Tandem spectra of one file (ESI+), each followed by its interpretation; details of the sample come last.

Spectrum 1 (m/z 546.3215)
s (>20%):
546.325 [precursor] 528.310 [C34H42NO4+ loss of H2O] 510.299 [C34H40NO3+ loss of 2 H2O] 492.289 [C34H38NO2+ loss of 3 H2O] 430.274 [C29H36NO2+ loss of C5H8O3] 412.265 [C29H34NO+ loss of C5H10O4] 286.181 [C18H24NO2+] 268.170 [C18H22NO+] 119.086 [C9H11+] 69.070 [C5H9+]
m (5-20%):
529.312 511.302 493.295 426.244 [C29H32NO2+ loss of C5H12O3] 414.243 [C28H32NO2+ loss of C6H12O3] 408.182 [C24H26NO5+ loss of C10H18] 390.169 [C24H24NO4+ loss of C10H20O] 372.159 [C24H22NO3+ loss of C10H22O2] 358.199 344.220 278.118 [C18H16NO2+] 269.173 255.211 [C19H27+] 254.118 [C16H16NO2+] 183.117 [C14H15+] 174.055 [C10H8NO2+] 171.117 [C13H15+] 157.101 [C12H13+] 150.055 [C8H8NO2+] 145.101 [C11H13+] 133.101 120.057 95.086 [C7H11+] 93.070 [C7H9+] 83.086 [C6H11+] 81.070 [C6H9+]
-> Ion formula probably C34H44NO5+. Confidence 0.78. It comes off at 8.1 min.

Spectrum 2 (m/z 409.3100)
s (>20%):
409.312 [precursor] 189.091 [C12H13O2+] 69.070 [C5H9+]
m (5-20%):
391.300 [C28H39O+ loss of H2O] 285.185 [C19H25O2+ loss of C9H16] 284.177 [C19H24O2+•] 283.169 [C19H23O2+ loss of C9H18] 267.174 [C19H23O+ loss of C9H18O] 265.159 [C19H21O+ loss of C9H20O] 173.096 [C12H13O+] 125.133 [C9H17+] 109.101 [C8H13+] 107.086 [C8H11+] 95.086 [C7H11+] 83.086 [C6H11+] 81.070 [C6H9+] 57.070 [C4H9+]
w (<5%):
266.164 249.164 [C19H21+ loss of C9H20O2] 227.143 [C16H19O+ loss of C12H22O] 225.128 [C16H17O+ loss of C12H24O] 213.127 [C15H17O+ loss of C13H24O] 201.127 [C14H17O+] 191.107 [C12H15O2+] 190.095 187.112 [C13H15O+] 171.117 [C13H15+] 171.080 [C12H11O+] 161.096 [C11H13O+] 157.101 [C12H13+] 123.117 [C9H15+] 121.101 97.101 [C7H13+] 93.070 [C7H9+] 71.049 [C4H7O+] 55.055 [C4H7+]
-> Composition C28H41O2+; not identified further. Confidence 0.99. It comes off at 8.1 min.

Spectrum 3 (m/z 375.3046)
s (>20%):
375.304 [precursor] 249.164 [C19H21+ loss of C9H18] 69.070 [C5H9+]
m (5-20%):
251.179 [C19H23+ loss of C9H16] 250.171 [C19H22+•] 235.148 [C18H19+ loss of C10H20] 223.148 [C17H19+ loss of C11H20] 209.133 [C16H17+ loss of C12H22] 157.101 [C12H13+] 83.086 [C6H11+] 57.070 [C4H9+]
w (<5%):
305.226 [C23H29+ loss of C5H10] 291.210 [C22H27+ loss of C6H12] 277.195 [C21H25+ loss of C7H14] 263.180 [C20H23+ loss of C8H16] 252.183 236.154 234.140 225.164 [C17H21+ loss of C11H18] 221.133 [C17H17+ loss of C11H22] 211.148 [C16H19+ loss of C12H20] 208.124 207.117 [C16H15+ loss of C12H24] 197.133 [C15H17+ loss of C13H22] 195.117 [C15H15+ loss of C13H24] 183.117 [C14H15+ loss of C14H24] 125.133 123.117 [C9H15+] 109.101 [C8H13+] 107.086 102.091 95.086 [C7H11+] 81.070 [C6H9+] 71.086 67.054 55.055 [C4H7+]
-> Composition C28H39+; not identified further. Confidence 1.00. It comes off at 8.1 min.

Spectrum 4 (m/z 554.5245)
s (>20%):
554.525 [precursor] 156.138 [C9H18NO+]
m (5-20%):
382.368 [C24H48NO2+ loss of C9H20N2O] 184.170 [C11H22NO+] 170.154 [C10H20NO+]
w (<5%):
537.500 536.518 157.142 99.080 72.081
-> C33H68N3O3+ fits the precursor and fragments; [M+H]+ of C33H67N3O3. Structure not assigned. It comes off at 8.1 min.

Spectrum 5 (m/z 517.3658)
s (>20%):
499.357 [C27H51N2O4S+ loss of H2O] 387.304 [C21H43N2O2S+ loss of C6H10O3] 310.274 [C19H36NO2+] 149.074 [C5H13N2OS+] 137.060 [C8H9O2+]
m (5-20%):
500.361 388.307 319.227 311.279 293.211 [C18H29O3+] 275.201 [C18H27O2+] 268.263 [C17H34NO+] 261.127 239.237 [C16H31O+] 165.127 [C11H17O+] 159.059 [C6H11N2OS+] 132.048 [C5H10NOS+] 131.064 [C5H11N2S+] 123.117 [C9H15+] 114.037 [C5H8NS+] 109.101 [C8H13+] 109.065 [C7H9O+] 102.037 [C4H8NS+] 97.101 [C7H13+] 95.086 [C7H11+] 85.101 [C6H13+] 83.086 [C6H11+] 81.070 [C6H9+] 78.037 [C2H8NS+] 72.044 [C3H6NO+] 71.086 [C5H11+] 69.070 [C5H9+] 67.054 [C5H7+] 57.070 [C4H9+]
w (<5%):
184.097 [C9H14NO3+] 142.086 [C7H12NO2+]
-> C27H53N2O5S+; most likely C27H52N2O5S as [M+H]+. No structure assigned. Class: Fatty Acyls. Confidence 0.97. It comes off at 8.1 min.
Ranked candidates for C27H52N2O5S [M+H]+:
  0.14 CCCCCCCCCCCCCCCC(=O)SCCNC(=O)CCNC(=O)C(O)C(C)(C)CO (in silico)
  0.03 CC(C)CCCCCCCCCCCCC(=O)SCCNC(=O)CCNC(=O)C(O)C(C)(C)CO (in silico)
  0.83 not listed

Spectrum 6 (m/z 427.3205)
s (>20%):
427.323 [precursor] 409.310 [C28H41O2+ loss of H2O] 189.091 [C12H13O2+] 83.086 [C6H11+] 69.070 [C5H9+]
m (5-20%):
410.316 391.299 [C28H39O+ loss of 2 H2O] 353.284 [C25H37O+ loss of C3H6O2] 301.253 [C21H33O+ loss of C7H10O2] 285.185 [C19H25O2+ loss of C9H18O] 283.169 [C19H23O2+ loss of C9H20O] 267.174 [C19H23O+ loss of C9H20O2] 213.128 [C15H17O+] 191.107 [C12H15O2+] 190.095 173.096 [C12H13O+] 168.102 166.086 161.133 [C12H17+] 161.096 [C11H13O+] 159.117 [C12H15+] 147.117 [C11H15+] 135.080 [C9H11O+] 125.133 [C9H17+] 123.117 [C9H15+] 121.101 120.081 119.086 [C9H11+] 109.101 [C8H13+] 107.086 [C8H11+] 105.070 [C8H9+] 97.101 [C7H13+] 95.086 [C7H11+] 93.070 [C7H9+] 81.070 [C6H9+] 57.070 [C4H9+]
-> C28H43O3+; most likely C28H42O3 as [M+H]+. No structure assigned. Class: Steroids and steroid derivatives. Confidence 0.80. It comes off at 8.1 min.
Ranked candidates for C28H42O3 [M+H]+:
  0.07 5,8-Epidioxyergosta-6,9(11),22-trien-3-ol, CC(C)C(C)C=CC(C)C1CCC2C34C=CC5(CC(O)CCC5(C)C3=CCC12C)OO4
  0.06 CC(C)C(C)C=CC(C)C1CCC2C3C(=O)C4OC45CC(O)CCC5(C)C3=CCC12C
  0.87 not listed

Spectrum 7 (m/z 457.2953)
s (>20%):
439.283 [C28H39O4+ loss of H2O] 421.273 [C28H37O3+ loss of 2 H2O] 297.148 [C19H21O3+ loss of C9H20O2] 247.133 [C15H19O3+] 245.117 [C15H17O3+] 203.070 [C12H11O3+] 137.023 [C7H5O3+] 95.086 [C7H11+] 83.086 [C6H11+] 69.070 [C5H9+]
m (5-20%):
457.291 [precursor] 422.277 351.195 315.231 [C21H31O2+ loss of C7H10O3] 315.158 [C19H23O4+ loss of C9H18O] 296.140 [C19H20O3+•] 295.133 230.094 [C14H14O3+•] 229.122 [C15H17O2+] 217.086 [C13H13O3+] 205.086 [C12H13O3+] 187.112 [C13H15O+] 175.148 [C13H19+] 149.132 [C11H17+] 147.117 [C11H15+] 135.117 [C10H15+] 125.133 [C9H17+] 123.080 [C8H11O+] 121.101 119.086 [C9H11+] 109.101 [C8H13+] 107.086 [C8H11+] 93.070 [C7H9+] 81.070 [C6H9+] 57.070 [C4H9+] 55.055 [C4H7+]
-> Composition C28H41O5+; not identified further. Confidence 1.00. It comes off at 8.1 min.

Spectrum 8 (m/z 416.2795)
s (>20%):
398.269 [C25H36NO3+ loss of H2O] 271.206 [C19H27O+ loss of C6H11NO3] 253.195 [C19H25+ loss of C6H13NO4] 200.092 [C9H14NO4+] 168.102 [C9H14NO2+] 156.102 [C8H14NO2+]
m (5-20%):
416.278 [precursor] 399.273 380.258 [C25H34NO2+ loss of 2 H2O] 344.222 [C21H30NO3+ loss of C4H8O] 326.211 [C21H28NO2+ loss of C4H10O2] 302.211 [C19H28NO2+ loss of C6H10O2] 272.209 254.198 214.107 [C10H16NO4+] 213.164 [C16H21+] 182.118 [C10H16NO2+] 171.117 [C13H15+] 163.148 [C12H19+] 161.133 [C12H17+] 159.117 [C12H15+] 157.101 [C12H13+] 147.117 [C11H15+] 145.101 [C11H13+] 133.101 121.101 119.086 [C9H11+] 109.101 [C8H13+] 107.086 [C8H11+] 105.070 [C8H9+] 97.065 [C6H9O+] 95.086 [C7H11+] 83.086 [C6H11+] 81.070 [C6H9+] 69.070 [C5H9+] 58.065 [C3H8N+]
-> C25H38NO4+; most likely C25H37NO4 as [M+H]+. No structure assigned. Confidence 0.98. It comes off at 8.2 min.
Ranked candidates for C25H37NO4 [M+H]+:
  0.35 CC1CC(C)C2C(C=CC(C3(C)OC3C)C2C(=O)C2=C(O)C(C(C)C)N(C)C2=O)C1
  0.65 not listed

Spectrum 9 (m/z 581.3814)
s (>20%):
581.381 [precursor] 537.392 [C33H54NaO4+ loss of CO2]
w (<5%):
563.372 [C34H52NaO5+ loss of H2O] 545.363 538.395 527.351 455.281 [C28H39O5+ loss of C6H15NaO] 422.269 411.290 333.204 [C18H30NaO4+] 315.193 [C18H28NaO3+] 293.212 [C18H29O3+] 291.196 [C18H27O3+] 289.177 288.167 287.165 [C18H23O3+] 210.185 184.170 170.154 165.054 139.112 137.060 [C8H9O2+] 121.101 109.101 [C8H13+] 109.065 [C7H9O+] 107.085 95.086 [C7H11+] 95.049 93.070 [C7H9+] 83.086 81.070 [C6H9+] 79.054 [C6H7+] 71.049 [C4H7O+] 69.070 [C5H9+] 67.054 [C5H7+] 60.045
-> C34H54NaO6+; most likely C34H54O6 as [M+Na]+. No structure assigned. Confidence 0.96. It comes off at 8.2 min.

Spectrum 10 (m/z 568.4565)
s (>20%):
568.456 [precursor] 368.352 [C23H46NO2+] 311.294 [C20H39O2+] 123.117 [C9H15+] 102.091 [C5H12NO+]
m (5-20%):
369.355 312.298 184.170 [C11H22NO+] 84.081 [C5H10N+] 81.070 [C6H9+]
w (<5%):
527.242 415.165 394.367 [C25H48NO2+ loss of C8H14O4] 328.321 287.030 168.138 [C10H18NO+] 128.107 95.086 [C7H11+] 67.054 62.060 [C2H8NO+] 57.070
-> C33H62NO6+; most likely C33H61NO6 as [M+H]+. No structure assigned. Class: Fatty Acyls. Confidence 0.95. It comes off at 8.2 min.
Ranked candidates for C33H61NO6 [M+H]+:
  0.22 CCCCCCCCCCCCCCCCCC(=O)OCCN1C(C)(C)CC(OC(=O)CCC(=O)O)CC1(C)C (in silico)
  0.78 not listed

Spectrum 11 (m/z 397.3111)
s (>20%):
397.310 [precursor] 379.299 [C27H39O+ loss of H2O] 283.242 [C21H31+ loss of C6H10O2] 253.195 [C19H25+ loss of C8H16O2] 200.092 168.102 161.132 [C12H17+] 149.132 [C11H17+] 147.117 [C11H15+] 145.101 [C11H13+] 119.086 [C9H11+] 109.101 [C8H13+] 95.086 [C7H11+] 81.070 [C6H9+] 69.070 [C5H9+]
m (5-20%):
380.258 271.206 [C19H27O+ loss of C8H14O] 215.180 [C16H23+ loss of C11H18O2] 213.164 [C16H21+ loss of C11H20O2] 175.148 [C13H19+] 173.133 [C13H17+] 171.117 [C13H15+] 159.117 [C12H15+] 157.101 [C12H13+] 143.086 [C11H11+] 135.117 [C10H15+] 133.101 127.112 [C8H15O+] 121.101 117.055 107.086 [C8H11+] 105.070 [C8H9+] 99.080 [C6H11O+] 97.065 [C6H9O+] 93.070 [C7H9+] 83.086 [C6H11+]
-> Composition C27H41O2+; not identified further. Confidence 1.00. It comes off at 8.2 min.

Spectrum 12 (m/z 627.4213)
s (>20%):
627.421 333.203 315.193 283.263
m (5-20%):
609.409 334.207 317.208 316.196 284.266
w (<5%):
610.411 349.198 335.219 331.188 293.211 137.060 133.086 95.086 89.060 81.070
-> Unassigned. It comes off at 8.3 min.

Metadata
Organism: Alternaria
MS platform: Q Exactive
Study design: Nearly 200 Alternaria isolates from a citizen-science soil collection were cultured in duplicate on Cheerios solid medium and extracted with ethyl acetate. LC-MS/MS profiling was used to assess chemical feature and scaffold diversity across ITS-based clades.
Material: fungal culture extract
Time: 3 weeks
Method: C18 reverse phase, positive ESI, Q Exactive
Extract: ethyl acetate
Project: Chemical and Genetic Fungal Diversity
